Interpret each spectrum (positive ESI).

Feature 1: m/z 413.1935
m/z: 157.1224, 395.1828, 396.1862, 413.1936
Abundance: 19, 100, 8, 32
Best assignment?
Fragment formulas: 395.1828 C22H28NaO5+, 157.1224 C9H17O2+. C22H30NaO6+; most likely C22H30O6 as [M+Na]+. No structure assigned. RT = 37.2 min

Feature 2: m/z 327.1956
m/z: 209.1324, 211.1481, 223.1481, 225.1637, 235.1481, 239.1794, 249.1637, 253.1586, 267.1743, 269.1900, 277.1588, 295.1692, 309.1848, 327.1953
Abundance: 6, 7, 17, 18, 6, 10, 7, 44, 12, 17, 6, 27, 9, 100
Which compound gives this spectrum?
Peaks explained: 295.1692 C20H23O2+, 269.1900 C19H25O+, 267.1743 C19H23O+, 253.1586 C18H21O+, 225.1637 C17H21+, 223.1481 C17H19+. Ion formula C21H27O3+; adduct and structure open. RT = 37.2 min

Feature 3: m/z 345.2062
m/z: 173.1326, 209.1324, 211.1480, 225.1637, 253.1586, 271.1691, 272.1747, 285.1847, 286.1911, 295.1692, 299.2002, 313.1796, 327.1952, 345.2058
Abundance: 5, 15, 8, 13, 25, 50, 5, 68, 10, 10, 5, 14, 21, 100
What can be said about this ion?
Fragments: 327.1952 C21H27O3+, 313.1796 C20H25O3+, 285.1847 C19H25O2+, 271.1691 C18H23O2+, 253.1586 C18H21O+, 209.1324 C16H17+. Ion formula C21H29O4+; adduct and structure open. RT = 37.3 min

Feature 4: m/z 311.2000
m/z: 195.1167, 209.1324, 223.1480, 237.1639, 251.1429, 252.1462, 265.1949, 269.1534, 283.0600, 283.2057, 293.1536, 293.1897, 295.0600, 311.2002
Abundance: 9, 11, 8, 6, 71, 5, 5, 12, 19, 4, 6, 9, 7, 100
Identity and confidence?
Fragments: 269.1534 C18H21O2+, 251.1429 C18H19O+, 209.1324 C16H17+. Ion formula C21H27O2+; adduct and structure open. RT = 37.4 min

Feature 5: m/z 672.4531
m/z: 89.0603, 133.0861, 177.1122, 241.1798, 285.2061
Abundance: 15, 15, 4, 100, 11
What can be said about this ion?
Fragments: 241.1798 C14H25O3+, 89.0603 C4H9O2+. C32H66NO13+; most likely C32H62O13 as [M+NH4]+. No structure assigned. RT = 37.4 min

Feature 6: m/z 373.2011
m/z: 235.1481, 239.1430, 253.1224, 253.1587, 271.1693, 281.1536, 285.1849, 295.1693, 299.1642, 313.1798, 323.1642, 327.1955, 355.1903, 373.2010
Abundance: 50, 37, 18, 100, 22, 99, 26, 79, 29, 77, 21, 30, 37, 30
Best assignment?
Ion formula C22H29O5+; adduct and structure open. RT = 37.4 min

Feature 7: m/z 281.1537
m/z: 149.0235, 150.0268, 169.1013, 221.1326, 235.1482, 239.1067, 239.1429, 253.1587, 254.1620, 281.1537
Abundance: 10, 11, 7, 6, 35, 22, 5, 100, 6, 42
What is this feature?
Assigned ions: 253.1587 C18H21O+, 239.1429 C17H19O+, 239.1067 C16H15O2+, 235.1482 C18H19+, 221.1326 C17H17+, 169.1013 C13H13+. Ion formula C19H21O2+; adduct and structure open. RT = 37.4 min

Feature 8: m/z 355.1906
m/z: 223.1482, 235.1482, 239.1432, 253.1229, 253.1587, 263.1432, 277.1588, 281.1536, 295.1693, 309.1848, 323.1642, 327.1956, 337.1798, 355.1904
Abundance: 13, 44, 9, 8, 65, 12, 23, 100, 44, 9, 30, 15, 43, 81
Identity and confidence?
Peaks explained: 281.1536 C19H21O2+, 253.1587 C18H21O+. Ion formula C22H27O4+; adduct and structure open. RT = 37.4 min

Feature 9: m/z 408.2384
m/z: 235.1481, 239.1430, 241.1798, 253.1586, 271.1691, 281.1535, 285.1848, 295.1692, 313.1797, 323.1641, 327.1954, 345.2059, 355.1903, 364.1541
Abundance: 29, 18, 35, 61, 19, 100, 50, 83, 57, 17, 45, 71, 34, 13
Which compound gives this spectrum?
Assigned ions: 295.1692 C20H23O2+, 281.1535 C19H21O2+. C22H34NO6+; most likely C22H30O6 as [M+NH4]+. No structure assigned. RT = 37.4 min

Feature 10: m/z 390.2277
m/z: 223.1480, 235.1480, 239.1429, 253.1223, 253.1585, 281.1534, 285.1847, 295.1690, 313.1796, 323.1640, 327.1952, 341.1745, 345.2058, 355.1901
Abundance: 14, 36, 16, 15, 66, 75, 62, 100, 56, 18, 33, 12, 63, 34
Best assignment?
Fragments: 295.1690 C20H23O2+, 281.1534 C19H21O2+. C22H32NO5+; most likely C22H28O5 as [M+NH4]+. No structure assigned. Likely class: Prenol lipids. RT = 37.4 min

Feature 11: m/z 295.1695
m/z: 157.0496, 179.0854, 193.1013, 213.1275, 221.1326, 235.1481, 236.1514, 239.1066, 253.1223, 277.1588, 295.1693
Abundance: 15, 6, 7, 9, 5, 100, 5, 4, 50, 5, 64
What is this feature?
Peaks explained: 277.1588 C20H21O+, 253.1223 C17H17O2+, 235.1481 C18H19+, 213.1275 C15H17O+, 193.1013 C15H13+, 179.0854 C14H11+. Ion formula C20H23O2+; adduct and structure open. RT = 37.4 min

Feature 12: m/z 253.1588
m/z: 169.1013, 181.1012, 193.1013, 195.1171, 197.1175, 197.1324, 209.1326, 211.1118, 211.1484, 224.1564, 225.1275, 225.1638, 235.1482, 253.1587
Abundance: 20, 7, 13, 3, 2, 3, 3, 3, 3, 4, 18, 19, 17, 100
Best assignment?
Assigned ions: 225.1638 C17H21+, 225.1275 C16H17O+, 169.1013 C13H13+. Ion formula C18H21O+; adduct and structure open. RT = 37.4 min

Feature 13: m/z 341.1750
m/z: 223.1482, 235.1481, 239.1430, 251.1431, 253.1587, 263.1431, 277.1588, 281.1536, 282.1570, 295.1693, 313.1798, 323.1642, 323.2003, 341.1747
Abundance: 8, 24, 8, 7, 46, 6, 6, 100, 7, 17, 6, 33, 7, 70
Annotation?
Peaks explained: 323.1642 C21H23O3+, 281.1536 C19H21O2+, 253.1587 C18H21O+. Ion formula C21H25O4+; adduct and structure open. RT = 37.5 min

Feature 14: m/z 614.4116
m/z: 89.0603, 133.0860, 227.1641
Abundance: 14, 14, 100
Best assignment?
Peaks explained: 227.1641 C13H23O3+, 89.0603 C4H9O2+. C29H60NO12+; most likely C29H56O12 as [M+NH4]+. No structure assigned. RT = 37.5 min

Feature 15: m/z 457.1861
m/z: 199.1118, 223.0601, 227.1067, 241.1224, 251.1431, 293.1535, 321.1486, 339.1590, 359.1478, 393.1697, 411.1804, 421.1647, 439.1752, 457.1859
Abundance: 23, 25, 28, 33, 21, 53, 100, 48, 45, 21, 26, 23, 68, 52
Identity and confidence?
Fragments: 439.1752 C25H27O7+, 339.1590 C21H23O4+, 321.1486 C21H21O3+, 293.1535 C20H21O2+, 241.1224 C16H17O2+, 227.1067 C15H15O2+. Ion formula C25H29O8+; adduct and structure open. RT = 37.5 min

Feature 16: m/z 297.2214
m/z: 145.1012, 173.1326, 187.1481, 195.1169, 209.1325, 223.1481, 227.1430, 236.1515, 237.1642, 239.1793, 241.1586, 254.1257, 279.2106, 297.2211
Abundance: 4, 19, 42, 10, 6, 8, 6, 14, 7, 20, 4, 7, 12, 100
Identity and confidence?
Assigned ions: 239.1793 C18H23+, 187.1481 C14H19+. Ion formula C21H29O+; adduct and structure open. RT = 37.5 min

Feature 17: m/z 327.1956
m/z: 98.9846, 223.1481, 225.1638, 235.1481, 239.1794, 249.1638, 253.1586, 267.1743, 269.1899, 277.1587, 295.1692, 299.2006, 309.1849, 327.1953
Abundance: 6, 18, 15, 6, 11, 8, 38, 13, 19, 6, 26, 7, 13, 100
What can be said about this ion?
Peaks explained: 295.1692 C20H23O2+, 269.1899 C19H25O+, 253.1586 C18H21O+, 223.1481 C17H19+. Ion formula C21H27O3+; adduct and structure open. RT = 37.5 min

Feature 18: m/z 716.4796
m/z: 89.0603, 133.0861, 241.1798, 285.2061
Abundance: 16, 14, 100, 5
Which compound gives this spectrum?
Main product ions: 285.2061 C16H29O4+, 241.1798 C14H25O3+, 133.0861 C6H13O3+, 89.0603 C4H9O2+. C34H70NO14+; most likely C34H66O14 as [M+NH4]+. No structure assigned. RT = 37.5 min

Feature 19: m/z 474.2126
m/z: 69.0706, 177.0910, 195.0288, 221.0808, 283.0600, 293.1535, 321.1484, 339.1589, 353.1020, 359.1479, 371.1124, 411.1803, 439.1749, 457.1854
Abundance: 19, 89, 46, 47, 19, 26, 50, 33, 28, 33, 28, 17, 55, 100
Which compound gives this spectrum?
Peaks explained: 457.1854 C25H29O8+, 439.1749 C25H27O7+, 321.1484 C21H21O3+, 177.0910 C11H13O2+. C25H32NO8+; most likely C25H28O8 as [M+NH4]+. No structure assigned. RT = 37.6 min.
Ranked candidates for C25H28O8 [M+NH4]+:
- Dehydroaustinol, C=C1C2(C=CC(=O)OC2(C)C)CCC2(C)C13OC14C(=O)OC(C)(C(=C)C12C(=O)OC4C)C3O (0.17)
- Brasilianoid I, C=C1C2(C)OC(=O)C3(O)C(C)OC(=O)C13C1(C)CCC3(C=CC(=O)OC3(C)C)C(C)=C1C2=O (0.06)
- C=C1C2(C)CC3C4(C)OC(C5OC56C4=CC(=O)OC6(C)C)C3(C)C13C(=O)OC(C)C3(O)C2=O (0.03)
- none of these (0.74)

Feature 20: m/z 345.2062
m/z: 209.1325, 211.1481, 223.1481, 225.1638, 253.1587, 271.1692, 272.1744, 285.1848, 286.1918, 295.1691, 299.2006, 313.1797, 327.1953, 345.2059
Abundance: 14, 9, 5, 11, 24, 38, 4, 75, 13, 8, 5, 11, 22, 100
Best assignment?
Fragments: 285.1848 C19H25O2+, 271.1692 C18H23O2+. Ion formula C21H29O4+; adduct and structure open. RT = 37.6 min

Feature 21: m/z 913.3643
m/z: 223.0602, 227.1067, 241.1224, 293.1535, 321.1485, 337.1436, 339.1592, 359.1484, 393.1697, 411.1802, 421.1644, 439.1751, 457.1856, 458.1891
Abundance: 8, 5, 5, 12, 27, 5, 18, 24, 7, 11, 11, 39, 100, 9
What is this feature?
Ion formula C50H57O16+; adduct and structure open. RT = 37.6 min

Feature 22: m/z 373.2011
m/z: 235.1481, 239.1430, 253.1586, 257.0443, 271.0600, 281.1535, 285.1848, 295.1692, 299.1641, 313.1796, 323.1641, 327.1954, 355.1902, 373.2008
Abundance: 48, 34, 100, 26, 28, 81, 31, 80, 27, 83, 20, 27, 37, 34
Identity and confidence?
Ion formula C22H29O5+; adduct and structure open. RT = 37.6 min

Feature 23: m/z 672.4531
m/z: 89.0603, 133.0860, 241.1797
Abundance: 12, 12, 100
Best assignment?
Fragment formulas: 241.1797 C14H25O3+, 133.0860 C6H13O3+. C32H66NO13+; most likely C32H62O13 as [M+NH4]+. No structure assigned. RT = 37.6 min

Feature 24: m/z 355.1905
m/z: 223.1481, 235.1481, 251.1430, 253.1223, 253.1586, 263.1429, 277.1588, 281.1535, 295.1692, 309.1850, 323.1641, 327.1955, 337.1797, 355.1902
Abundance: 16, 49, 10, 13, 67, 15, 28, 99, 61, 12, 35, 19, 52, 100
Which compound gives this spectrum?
Main product ions: 337.1797 C22H25O3+, 295.1692 C20H23O2+, 281.1535 C19H21O2+, 253.1586 C18H21O+. Ion formula C22H27O4+; adduct and structure open. Possibly formed in the source. RT = 37.7 min

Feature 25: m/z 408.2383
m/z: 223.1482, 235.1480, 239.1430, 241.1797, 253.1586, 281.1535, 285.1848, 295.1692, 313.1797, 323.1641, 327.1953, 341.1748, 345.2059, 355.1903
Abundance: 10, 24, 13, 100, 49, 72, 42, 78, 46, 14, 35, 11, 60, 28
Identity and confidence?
Assigned ions: 345.2059 C21H29O4+, 313.1797 C20H25O3+, 295.1692 C20H23O2+, 285.1848 C19H25O2+, 281.1535 C19H21O2+, 241.1797 C14H25O3+. C22H34NO6+; most likely C22H30O6 as [M+NH4]+. No structure assigned. RT = 37.7 min

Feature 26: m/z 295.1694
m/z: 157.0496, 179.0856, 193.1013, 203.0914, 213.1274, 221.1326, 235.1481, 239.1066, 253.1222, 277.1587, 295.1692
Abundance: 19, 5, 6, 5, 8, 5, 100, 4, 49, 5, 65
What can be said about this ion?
Peaks explained: 277.1587 C20H21O+, 253.1222 C17H17O2+, 235.1481 C18H19+, 213.1274 C15H17O+, 193.1013 C15H13+, 179.0856 C14H11+. Ion formula C20H23O2+; adduct and structure open. RT = 37.7 min

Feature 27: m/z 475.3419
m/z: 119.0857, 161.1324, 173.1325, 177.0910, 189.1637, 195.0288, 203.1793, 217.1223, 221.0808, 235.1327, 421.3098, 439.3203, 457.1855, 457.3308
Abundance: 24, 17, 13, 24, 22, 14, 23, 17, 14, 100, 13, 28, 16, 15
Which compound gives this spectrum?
Fragments: 439.3203 C29H43O3+, 235.1327 C14H19O3+, 119.0857 C9H11+. Ion formula C29H47O5+; adduct and structure open. RT = 37.7 min

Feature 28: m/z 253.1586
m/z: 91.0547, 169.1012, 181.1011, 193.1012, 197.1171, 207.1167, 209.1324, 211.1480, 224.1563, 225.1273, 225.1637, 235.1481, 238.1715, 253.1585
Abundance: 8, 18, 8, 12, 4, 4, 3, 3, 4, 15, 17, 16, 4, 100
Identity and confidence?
Fragments: 225.1637 C17H21+, 169.1012 C13H13+. Ion formula C18H21O+; adduct and structure open. Co-elutes with scan 22, which gives this ion as a fragment: possibly formed in the source. RT = 37.7 min

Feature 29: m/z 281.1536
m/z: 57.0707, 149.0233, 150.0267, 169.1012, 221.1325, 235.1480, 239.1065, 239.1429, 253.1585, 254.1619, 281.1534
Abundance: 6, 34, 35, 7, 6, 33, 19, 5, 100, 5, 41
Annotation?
Fragments: 253.1585 C18H21O+, 235.1480 C18H19+. Ion formula C19H21O2+; adduct and structure open. Possibly an in-source product of scan 24. RT = 37.7 min

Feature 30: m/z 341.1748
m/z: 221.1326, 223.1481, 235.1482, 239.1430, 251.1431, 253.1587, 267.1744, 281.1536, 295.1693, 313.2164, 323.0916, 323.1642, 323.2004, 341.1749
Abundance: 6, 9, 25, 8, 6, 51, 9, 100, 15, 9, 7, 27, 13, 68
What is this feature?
Main product ions: 323.1642 C21H23O3+, 281.1536 C19H21O2+, 253.1587 C18H21O+. Ion formula C21H25O4+; adduct and structure open. RT = 37.7 min

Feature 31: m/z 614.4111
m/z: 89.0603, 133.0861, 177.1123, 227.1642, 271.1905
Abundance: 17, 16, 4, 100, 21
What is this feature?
Assigned ions: 271.1905 C15H27O4+, 227.1642 C13H23O3+, 89.0603 C4H9O2+. C29H60NO12+; most likely C29H56O12 as [M+NH4]+. No structure assigned. RT = 37.7 min

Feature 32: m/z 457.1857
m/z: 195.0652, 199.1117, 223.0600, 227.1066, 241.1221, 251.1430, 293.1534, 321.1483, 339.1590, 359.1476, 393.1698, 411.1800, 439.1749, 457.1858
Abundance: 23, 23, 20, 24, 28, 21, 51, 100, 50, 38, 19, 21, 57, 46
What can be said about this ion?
Assigned ions: 439.1749 C25H27O7+, 321.1483 C21H21O3+. Ion formula C25H29O8+; adduct and structure open. RT = 37.8 min.
Ranked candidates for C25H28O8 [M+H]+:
- Brasilianoid I, C=C1C2(C)OC(=O)C3(O)C(C)OC(=O)C13C1(C)CCC3(C=CC(=O)OC3(C)C)C(C)=C1C2=O (0.11)
- Dehydroaustinol, C=C1C2(C=CC(=O)OC2(C)C)CCC2(C)C13OC14C(=O)OC(C)(C(=C)C12C(=O)OC4C)C3O (0.08)
- none of these (0.81)

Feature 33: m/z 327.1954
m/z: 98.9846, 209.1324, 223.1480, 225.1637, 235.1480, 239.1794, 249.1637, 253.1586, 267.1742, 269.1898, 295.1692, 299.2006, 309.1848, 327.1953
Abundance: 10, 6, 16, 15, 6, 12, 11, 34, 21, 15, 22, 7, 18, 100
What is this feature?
Fragment formulas: 295.1692 C20H23O2+, 267.1742 C19H23O+, 253.1586 C18H21O+. Ion formula C21H27O3+; adduct and structure open. RT = 37.8 min

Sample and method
Organism or sample type: Aspergillus nidulans
Mass spectrometer: Q Exactive
Preparation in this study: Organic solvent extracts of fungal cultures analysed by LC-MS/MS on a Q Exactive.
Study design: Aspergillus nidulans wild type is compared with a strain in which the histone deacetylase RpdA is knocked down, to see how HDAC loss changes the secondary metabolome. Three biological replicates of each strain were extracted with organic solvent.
Run details: extract: organic solvent extract; strain: FGSC A4; genotype: wild type
Dataset: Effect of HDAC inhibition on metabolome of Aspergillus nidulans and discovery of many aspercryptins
